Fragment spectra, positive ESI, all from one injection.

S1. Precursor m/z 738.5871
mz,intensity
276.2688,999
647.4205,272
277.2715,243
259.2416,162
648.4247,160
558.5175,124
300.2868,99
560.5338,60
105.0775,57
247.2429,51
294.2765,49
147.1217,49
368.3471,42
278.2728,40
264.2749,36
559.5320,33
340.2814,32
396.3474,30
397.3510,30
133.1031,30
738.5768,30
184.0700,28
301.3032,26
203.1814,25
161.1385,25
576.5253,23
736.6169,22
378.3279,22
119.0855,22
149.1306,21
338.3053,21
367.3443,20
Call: Ion formula C43H80NO8+; adduct and structure open. RT = 556 s.
Peak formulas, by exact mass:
247.2429: C18H31+
259.2416: C19H31+
276.2688: C19H34N+
558.5175: C41H66+•

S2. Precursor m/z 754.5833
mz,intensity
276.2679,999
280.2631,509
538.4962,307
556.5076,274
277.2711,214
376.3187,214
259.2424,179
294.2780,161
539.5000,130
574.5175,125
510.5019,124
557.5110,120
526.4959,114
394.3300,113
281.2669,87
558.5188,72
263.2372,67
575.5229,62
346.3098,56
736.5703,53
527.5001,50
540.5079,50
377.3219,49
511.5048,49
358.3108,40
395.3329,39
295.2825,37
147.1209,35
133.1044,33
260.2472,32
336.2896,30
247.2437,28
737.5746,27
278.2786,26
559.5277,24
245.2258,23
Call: Likely formula C43H79NO9 ([M+H]+, ion C43H80NO9+). RT = 544 s.
Peak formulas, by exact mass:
259.2424: C19H31+
263.2372: C18H31O+
276.2679: C19H34N+
280.2631: C18H34NO+
358.3108: C24H40NO+

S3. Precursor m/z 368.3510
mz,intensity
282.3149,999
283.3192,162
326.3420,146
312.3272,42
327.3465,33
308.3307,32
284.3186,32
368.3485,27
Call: Ion formula C23H46NO2+; adduct and structure open. RT = 542 s.
Peak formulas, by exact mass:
282.3149: C19H40N+ (C4H6O2 lost)
312.3272: C20H42NO+ (C3H4O lost)
326.3420: C21H44NO+ (C2H2O lost)

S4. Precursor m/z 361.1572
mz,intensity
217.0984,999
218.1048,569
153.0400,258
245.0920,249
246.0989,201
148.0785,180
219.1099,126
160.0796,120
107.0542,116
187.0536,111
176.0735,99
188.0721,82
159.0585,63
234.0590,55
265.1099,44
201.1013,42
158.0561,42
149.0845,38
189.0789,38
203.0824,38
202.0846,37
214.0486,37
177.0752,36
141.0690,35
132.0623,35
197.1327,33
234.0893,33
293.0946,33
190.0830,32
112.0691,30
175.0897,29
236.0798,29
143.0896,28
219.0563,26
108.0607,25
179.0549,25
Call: C19H24N2O3S, [M+H]+: Fusaperazine E or an isomer (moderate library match). CSC1C(=O)N(C)C(=Cc2ccc(OCC=C(C)C)cc2)C(=O)N1C. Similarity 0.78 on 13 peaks. RT = 294 s.
Peak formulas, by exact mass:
107.0542: C4H11OS+
159.0585: C6H11N2OS+
160.0796: C7H14NOS+
187.0536: C7H11N2O2S+ (C12H14O lost)
188.0721: C11H10NO2+ (C8H15NOS lost)
217.0984: C12H13N2O2+ (C7H12OS lost)
218.1048: C12H14N2O2+•
245.0920: C13H13N2O3+ (C6H12S lost)

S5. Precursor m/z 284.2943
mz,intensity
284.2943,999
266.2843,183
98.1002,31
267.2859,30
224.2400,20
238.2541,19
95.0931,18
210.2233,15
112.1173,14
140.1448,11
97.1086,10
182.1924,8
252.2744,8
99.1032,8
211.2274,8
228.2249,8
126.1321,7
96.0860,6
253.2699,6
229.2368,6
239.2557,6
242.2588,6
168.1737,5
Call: Likely formula C18H37NO ([M+H]+, ion C18H38NO+). RT = 507 s.
Chance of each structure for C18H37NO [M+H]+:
N-octadecylidenehydroxylamine, CCCCCCCCCCCCCCCCCC=NO, p=0.32
N-octadecan-2-ylidenehydroxylamine, CCCCCCCCCCCCCCCCC(C)=NO, p=0.13
none of these, p=0.55
Peak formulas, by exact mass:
140.1448: C9H18N+ (C9H20O lost)
182.1924: C12H24N+ (C6H14O lost)
210.2233: C14H28N+ (C4H10O lost)
224.2400: C15H30N+ (C3H8O lost)
238.2541: C16H32N+ (C2H6O lost)
266.2843: C18H36N+ (H2O lost)
284.2943: precursor

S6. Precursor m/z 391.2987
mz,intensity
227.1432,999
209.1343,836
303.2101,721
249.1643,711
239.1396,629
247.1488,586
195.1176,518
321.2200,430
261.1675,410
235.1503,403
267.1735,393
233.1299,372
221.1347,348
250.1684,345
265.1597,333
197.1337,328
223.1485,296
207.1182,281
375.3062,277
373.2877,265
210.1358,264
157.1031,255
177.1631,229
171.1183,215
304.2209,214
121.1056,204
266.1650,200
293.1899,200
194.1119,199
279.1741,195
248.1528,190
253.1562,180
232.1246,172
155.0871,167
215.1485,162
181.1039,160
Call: Ion formula C28H39O+; adduct and structure open. RT = 439 s.
Peak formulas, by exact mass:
155.0871: C12H11+
157.1031: C12H13+
171.1183: C13H15+
195.1176: C15H15+ (C13H24O lost)
197.1337: C15H17+ (C13H22O lost)
207.1182: C16H15+ (C12H24O lost)
209.1343: C16H17+ (C12H22O lost)
221.1347: C17H17+ (C11H22O lost)
223.1485: C17H19+ (C11H20O lost)
227.1432: C16H19O+ (C12H20 lost)
232.1246: C18H16+•
235.1503: C18H19+ (C10H20O lost)
247.1488: C19H19+ (C9H20O lost)
249.1643: C19H21+ (C9H18O lost)
265.1597: C19H21O+ (C9H18 lost)
279.1741: C20H23O+ (C8H16 lost)
293.1899: C21H25O+ (C7H14 lost)
303.2101: C23H27+ (C5H12O lost)
304.2209: C23H28+•

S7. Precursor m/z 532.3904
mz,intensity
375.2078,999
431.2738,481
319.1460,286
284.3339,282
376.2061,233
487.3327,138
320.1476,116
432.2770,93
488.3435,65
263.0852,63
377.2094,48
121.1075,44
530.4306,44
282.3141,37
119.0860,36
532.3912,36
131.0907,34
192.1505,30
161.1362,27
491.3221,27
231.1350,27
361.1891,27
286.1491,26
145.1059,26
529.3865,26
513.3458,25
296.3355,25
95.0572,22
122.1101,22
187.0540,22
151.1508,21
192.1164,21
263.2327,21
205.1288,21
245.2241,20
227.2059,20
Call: Ion formula C32H55NO3P+; adduct and structure open. RT = 518 s.
Chance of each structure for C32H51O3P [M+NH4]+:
Irgafos 38, CCOP(Oc1c(C)cc(C(C)(C)C)cc1C(C)(C)C)Oc1c(C)cc(C(C)(C)C)cc1C(C)(C)C, p=0.30
none of these, p=0.70
Peak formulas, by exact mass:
284.3339: C19H42N+
319.1460: C18H24O3P+
375.2078: C22H32O3P+ (C10H23N lost)
376.2061: C21H31NO3P+ (C11H24 lost)
431.2738: C26H40O3P+ (C6H15N lost)
487.3327: C30H48O3P+ (C2H7N lost)
532.3912: precursor

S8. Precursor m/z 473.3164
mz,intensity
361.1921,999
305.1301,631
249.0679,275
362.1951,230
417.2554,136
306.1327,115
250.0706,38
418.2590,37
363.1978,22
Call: Likely formula C29H45O3P ([M+H]+, ion C29H46O3P+). RT = 506 s.
Chance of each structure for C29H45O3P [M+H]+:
CC(C)(C)c1ccc(OP(C)(=O)Oc2ccc(C(C)(C)C)cc2C(C)(C)C)c(C(C)(C)C)c1, p=0.25
bis(2,4-ditert-butylphenyl) methyl phosphite, COP(Oc1ccc(C(C)(C)C)cc1C(C)(C)C)Oc1ccc(C(C)(C)C)cc1C(C)(C)C, p=0.14
Cc1cc(C(C)(C)C)c(OP(O)Oc2ccc(C(C)(C)C)cc2C(C)(C)C)c(C(C)(C)C)c1, p=0.11
none of these, p=0.50
Peak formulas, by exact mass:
249.0679: C13H14O3P+
305.1301: C17H22O3P+ (C12H24 lost)
361.1921: C21H30O3P+ (C8H16 lost)
417.2554: C25H38O3P+ (C4H8 lost)

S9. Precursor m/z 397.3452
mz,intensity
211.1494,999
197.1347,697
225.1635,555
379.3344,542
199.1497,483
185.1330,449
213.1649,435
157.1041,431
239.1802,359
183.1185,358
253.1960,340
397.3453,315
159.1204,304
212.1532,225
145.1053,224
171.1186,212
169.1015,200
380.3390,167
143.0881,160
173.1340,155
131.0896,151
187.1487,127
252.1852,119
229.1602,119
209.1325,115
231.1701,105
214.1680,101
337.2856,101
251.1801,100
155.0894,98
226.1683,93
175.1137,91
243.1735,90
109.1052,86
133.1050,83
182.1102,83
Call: Ion formula C28H45O+; adduct and structure open. RT = 498 s.
Peak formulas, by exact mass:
169.1015: C13H13+
171.1186: C13H15+
173.1340: C13H17+
175.1137: C12H15O+
183.1185: C14H15+
185.1330: C14H17+
187.1487: C14H19+
197.1347: C15H17+
199.1497: C15H19+ (C13H26O lost)
209.1325: C16H17+ (C12H28O lost)
211.1494: C16H19+ (C12H26O lost)
213.1649: C16H21+ (C12H24O lost)
225.1635: C17H21+ (C11H24O lost)
229.1602: C16H21O+ (C12H24 lost)
239.1802: C18H23+ (C10H22O lost)
253.1960: C19H25+ (C9H20O lost)
397.3453: precursor

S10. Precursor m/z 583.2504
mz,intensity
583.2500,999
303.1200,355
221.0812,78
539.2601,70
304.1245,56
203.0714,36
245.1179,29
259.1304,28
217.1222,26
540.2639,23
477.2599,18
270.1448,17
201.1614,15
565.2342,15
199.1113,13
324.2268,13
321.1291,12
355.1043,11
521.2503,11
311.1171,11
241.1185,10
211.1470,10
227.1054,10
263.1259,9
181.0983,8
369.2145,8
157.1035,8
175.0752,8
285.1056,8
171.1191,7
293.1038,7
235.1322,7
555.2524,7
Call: Ion formula C30H40NaO10+; adduct and structure open. RT = 315 s.
Peak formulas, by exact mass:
203.0714: C12H11O3+
259.1304: C14H20NaO3+
583.2500: precursor

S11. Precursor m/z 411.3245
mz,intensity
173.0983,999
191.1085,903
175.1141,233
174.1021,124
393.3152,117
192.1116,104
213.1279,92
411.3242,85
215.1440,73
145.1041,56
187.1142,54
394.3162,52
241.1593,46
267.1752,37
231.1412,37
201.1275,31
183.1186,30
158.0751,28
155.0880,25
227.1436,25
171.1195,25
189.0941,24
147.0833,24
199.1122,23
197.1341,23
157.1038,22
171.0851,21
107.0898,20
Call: Ion formula C28H43O2+; adduct and structure open. Likely class: Steroids and steroid derivatives. RT = 468 s.
Peak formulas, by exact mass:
173.0983: C12H13O+
175.1141: C12H15O+
187.1142: C13H15O+
191.1085: C12H15O2+
213.1279: C15H17O+ (C13H26O lost)
215.1440: C15H19O+ (C13H24O lost)
241.1593: C17H21O+ (C11H22O lost)
393.3152: C28H41O+ (H2O lost)
411.3242: precursor

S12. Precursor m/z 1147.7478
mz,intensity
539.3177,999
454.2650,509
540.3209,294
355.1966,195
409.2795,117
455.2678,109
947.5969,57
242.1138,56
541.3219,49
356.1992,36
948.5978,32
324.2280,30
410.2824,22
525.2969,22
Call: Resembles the [M+H]+ spectrum of Trichodermide D (CCC(C)C(NC(=O)C(CCC(N)=O)NC(=O)C(C)(C)NC(C)=O)C(=O)NC(C(=O)NC(C)(C)C(=O)N1CCCC1C(=O)NC(C(=O)NC(CC(C)C)C(=O)NC(C)(C)C(=O)N1CCCC1C(=O)NC(CO)C(C)C)C(C)CC)C(C)C, m/z 1161.7606); the precursor differs by -CH2. Likely C56H98N12O13, observed as [M+H]+. Most simply one CH2 fewer (demethylated form or lower homolog), position undetermined. RT = 335 s

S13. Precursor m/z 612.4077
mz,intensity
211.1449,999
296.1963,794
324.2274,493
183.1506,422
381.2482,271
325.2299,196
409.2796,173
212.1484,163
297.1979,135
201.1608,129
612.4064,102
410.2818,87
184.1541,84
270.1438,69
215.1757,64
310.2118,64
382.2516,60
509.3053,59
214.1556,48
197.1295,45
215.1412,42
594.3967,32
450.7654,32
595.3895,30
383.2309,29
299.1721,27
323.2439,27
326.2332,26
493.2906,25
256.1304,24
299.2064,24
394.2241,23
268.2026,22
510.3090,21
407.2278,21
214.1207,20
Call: Ion formula C29H54N7O7+; adduct and structure open. RT = 385 s.
Peak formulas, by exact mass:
183.1506: C10H19N2O+
197.1295: C10H17N2O2+
201.1608: C10H21N2O2+
211.1449: C11H19N2O2+
215.1412: C10H19N2O3+
215.1757: C11H23N2O2+
381.2482: C14H33N6O6+
409.2796: C16H37N6O6+
612.4064: precursor

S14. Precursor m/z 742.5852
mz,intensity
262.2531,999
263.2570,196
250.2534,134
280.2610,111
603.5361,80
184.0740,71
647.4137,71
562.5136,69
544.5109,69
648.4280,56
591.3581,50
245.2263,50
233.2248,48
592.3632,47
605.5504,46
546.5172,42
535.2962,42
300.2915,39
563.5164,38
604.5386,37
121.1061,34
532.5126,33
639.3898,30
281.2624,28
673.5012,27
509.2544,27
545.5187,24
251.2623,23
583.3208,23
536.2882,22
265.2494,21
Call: Likely formula C42H79NO9 ([M+H]+, ion C42H80NO9+). RT = 547 s.
Peak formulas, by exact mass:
245.2263: C18H29+
250.2534: C17H32N+
262.2531: C18H32N+
544.5109: C36H66NO2+ (C6H14O7 lost)
603.5361: C39H71O4+ (C3H9NO5 lost)
605.5504: C39H73O4+ (C3H7NO5 lost)

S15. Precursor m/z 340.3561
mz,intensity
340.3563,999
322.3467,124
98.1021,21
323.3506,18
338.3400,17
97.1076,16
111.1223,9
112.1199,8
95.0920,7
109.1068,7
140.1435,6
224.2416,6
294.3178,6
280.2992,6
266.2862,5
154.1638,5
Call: Likely formula C22H45NO ([M+H]+, ion C22H46NO+). RT = 563 s.
Chance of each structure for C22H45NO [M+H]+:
2-[[(Z)-icos-11-enyl]amino]ethanol, CCCCCCCCC=CCCCCCCCCCCNCCO, p=0.28
3-(nonadec-1-enylamino)propan-1-ol, CCCCCCCCCCCCCCCCCC=CNCCCO, p=0.06
CCCCCCCCCCCCCCCCC1CCC(O)C(C)N1 (in silico), p=0.03
none of these, p=0.63
Peak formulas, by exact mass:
140.1435: C9H18N+
266.2862: C18H36N+ (C4H10O lost)
294.3178: C20H40N+ (C2H6O lost)
322.3467: C22H44N+ (H2O lost)
340.3563: precursor

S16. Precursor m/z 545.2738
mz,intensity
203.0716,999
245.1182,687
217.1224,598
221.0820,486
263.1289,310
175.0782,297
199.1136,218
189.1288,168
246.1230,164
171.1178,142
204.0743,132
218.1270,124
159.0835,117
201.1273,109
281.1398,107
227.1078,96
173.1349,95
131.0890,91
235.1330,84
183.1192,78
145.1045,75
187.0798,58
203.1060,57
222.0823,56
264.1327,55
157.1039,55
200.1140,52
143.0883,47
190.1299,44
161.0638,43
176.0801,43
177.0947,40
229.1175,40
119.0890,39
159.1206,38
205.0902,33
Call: Ion formula C30H41O9+; adduct and structure open. RT = 294 s.
Peak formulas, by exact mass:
171.1178: C13H15+
183.1192: C14H15+
189.1288: C13H17O+
199.1136: C14H15O+
201.1273: C14H17O+
203.0716: C12H11O3+
217.1224: C14H17O2+
221.0820: C12H13O4+
227.1078: C15H15O2+
235.1330: C14H19O3+
245.1182: C15H17O3+
263.1289: C15H19O4+
281.1398: C15H21O5+

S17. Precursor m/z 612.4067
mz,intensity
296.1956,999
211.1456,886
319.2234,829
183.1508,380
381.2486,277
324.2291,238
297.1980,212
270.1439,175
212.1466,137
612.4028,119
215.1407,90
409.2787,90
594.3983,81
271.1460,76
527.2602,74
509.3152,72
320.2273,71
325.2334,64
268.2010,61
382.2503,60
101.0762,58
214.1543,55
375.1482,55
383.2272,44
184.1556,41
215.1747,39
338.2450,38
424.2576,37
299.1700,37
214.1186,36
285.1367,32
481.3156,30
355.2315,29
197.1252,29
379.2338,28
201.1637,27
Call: Ion formula C29H54N7O7+; adduct and structure open. RT = 406 s.
Peak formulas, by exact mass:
183.1508: C10H19N2O+
211.1456: C11H19N2O2+
215.1407: C10H19N2O3+
268.2010: C9H26N5O4+
296.1956: C10H26N5O5+
324.2291: C17H30N3O3+
381.2486: C14H33N6O6+
383.2272: C13H31N6O7+
594.3983: C29H52N7O6+ (H2O lost)

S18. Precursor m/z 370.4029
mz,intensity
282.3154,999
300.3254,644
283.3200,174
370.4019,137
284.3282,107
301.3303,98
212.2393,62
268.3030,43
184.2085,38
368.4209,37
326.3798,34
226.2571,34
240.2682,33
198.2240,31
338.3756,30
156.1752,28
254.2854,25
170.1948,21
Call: Ion formula C24H52NO+; adduct and structure open. Likely class: Organonitrogen compounds. RT = 680 s.
Peak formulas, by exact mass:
212.2393: C14H30N+ (C10H22O lost)
268.3030: C18H38N+ (C6H14O lost)
282.3154: C19H40N+ (C5H12O lost)
300.3254: C19H42NO+ (C5H10 lost)

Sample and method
Organism: Trachymyrmex septentrionalis fungus garden with Trichoderma
MS platform: impact
Extract: dichloromethane-methanol 2:1
Treatment: Trichoderma sp. JKS1884
Material: fungus garden
Title: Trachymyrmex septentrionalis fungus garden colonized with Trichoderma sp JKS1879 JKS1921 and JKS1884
